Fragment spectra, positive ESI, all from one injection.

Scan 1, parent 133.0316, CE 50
61.0107/67 (C2H5S+ (loss of C3H4O2)),
87.0264/100 (C4H7S+ (loss of CH2O2)),
87.0996/58,
133.0326/26 (C5H9O2S+ (precursor))
Call: The ion is C5H9O2S+. (p = 0.99). Retention time: 0.3 min.

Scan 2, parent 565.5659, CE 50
63.0528/13,
69.9461/13,
88.0493/12,
282.2797/100 (C18H36NO+),
310.3098/93 (C20H40NO+)
Call: The ion is C36H73N2O2+. (p = 0.93). Retention time: 0.3 min.
Possible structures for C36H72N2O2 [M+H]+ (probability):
  N-[2-(hexadecanoylamino)ethyl]octadecanamide, CCCCCCCCCCCCCCCCCC(=O)NCCNC(=O)CCCCCCCCCCCCCCC: 37%
  N-[4-(hexadecanoylamino)butyl]hexadecanamide, CCCCCCCCCCCCCCCC(=O)NCCCCNC(=O)CCCCCCCCCCCCCCC: 4%
  none of these: 59%

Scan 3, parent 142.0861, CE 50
70.0651/100 (C4H8N+ (loss of C3H4O2)),
70.1001/11,
70.9302/11,
82.9539/11,
96.0810/40 (C6H10N+ (loss of CH2O2)),
108.1215/13,
142.0865/51 (C7H12NO2+ (precursor))
Call: The ion is C7H12NO2+. (p = 0.97). Retention time: 0.3 min.

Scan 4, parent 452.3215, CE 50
57.0699/26 (C4H9+),
89.0598/74 (C4H9O2+),
111.0442/35 (C6H7O2+),
155.0703/100 (C8H11O3+),
163.1331/28 (C8H19O3+),
226.9151/27
Call: Bis[2-(2-butoxyethoxy)ethyl] hexandioate, CCCCOCCOCCOC(=O)CCCCC(=O)OCCOCCOCCCC or a close isomer (C22H42O8, [M+NH4]+). (p = 0.92). Retention time: 0.3 min.
Possible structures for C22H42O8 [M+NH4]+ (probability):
  Bis[2-(2-butoxyethoxy)ethyl] hexandioate, CCCCOCCOCCOC(=O)CCCCC(=O)OCCOCCOCCCC: 40%
  none of these: 60%

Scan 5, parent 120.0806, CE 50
56.0494/29 (C3H6N+ (loss of C5H4)),
74.0600/38,
74.0647/7,
93.0698/11 (C7H9+ (loss of HCN)),
102.0554/8,
103.0541/54 (C8H7+ (loss of NH3)),
120.0807/100 (C8H10N+ (precursor))
Call: The ion is C8H10N+. Possibly formed in the source. (p = 1.00). Retention time: 0.3 min.

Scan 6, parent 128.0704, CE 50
55.0542/48 (C4H7+ (loss of C2H3NO2)),
70.0651/49 (C4H8N+ (loss of C2H2O2)),
82.0652/80 (C5H8N+ (loss of CH2O2)),
84.1038/22,
86.0606/19 (C4H8NO+ (loss of C2H2O)),
100.0759/82 (C5H10NO+ (loss of CO)),
128.0707/100 (C6H10NO2+ (precursor))
Call: The ion is C6H10NO2+. (p = 0.99). Retention time: 0.3 min.
Possible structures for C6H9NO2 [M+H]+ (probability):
  5,6,7,7a-tetrahydro-3H-pyrrolo[1,2-c][1,3]oxazol-1-one, O=C1OCN2CCCC12: 21%
  none of these: 79%

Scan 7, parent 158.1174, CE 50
56.0495/100 (C3H6N+ (loss of C5H10O2)),
70.0652/73 (C4H8N+ (loss of C4H8O2)),
86.0962/52 (C5H12N+ (loss of C3H4O2)),
112.1118/91 (C7H14N+ (loss of CH2O2)),
130.0690/49
Call: Ion C8H16NO2+, likely [M+H]+ of C8H15NO2; structure open. (p = 0.80). Retention time: 0.3 min.
Possible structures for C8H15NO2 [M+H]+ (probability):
  1-propylpyrrolidine-2-carboxylic acid, CCCN1CCCC1C(=O)O: 7%
  1-butylazetidine-2-carboxylic acid, CCCCN1CCC1C(=O)O: 3%
  none of these: 90%

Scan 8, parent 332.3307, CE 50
58.0650/39 (C3H8N+),
65.0385/1,
91.0541/100 (C7H7+),
240.2685/23 (C16H34N+ (loss of C7H8)),
240.2996/1,
332.3309/46 (C23H42N+ (precursor))
Call: The ion is C23H42N+. Class: Benzene and substituted derivatives. (p = 1.00). Retention time: 0.3 min.

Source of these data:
Mass spectrometer: Thermo Orbitrap Exploris 240
Sample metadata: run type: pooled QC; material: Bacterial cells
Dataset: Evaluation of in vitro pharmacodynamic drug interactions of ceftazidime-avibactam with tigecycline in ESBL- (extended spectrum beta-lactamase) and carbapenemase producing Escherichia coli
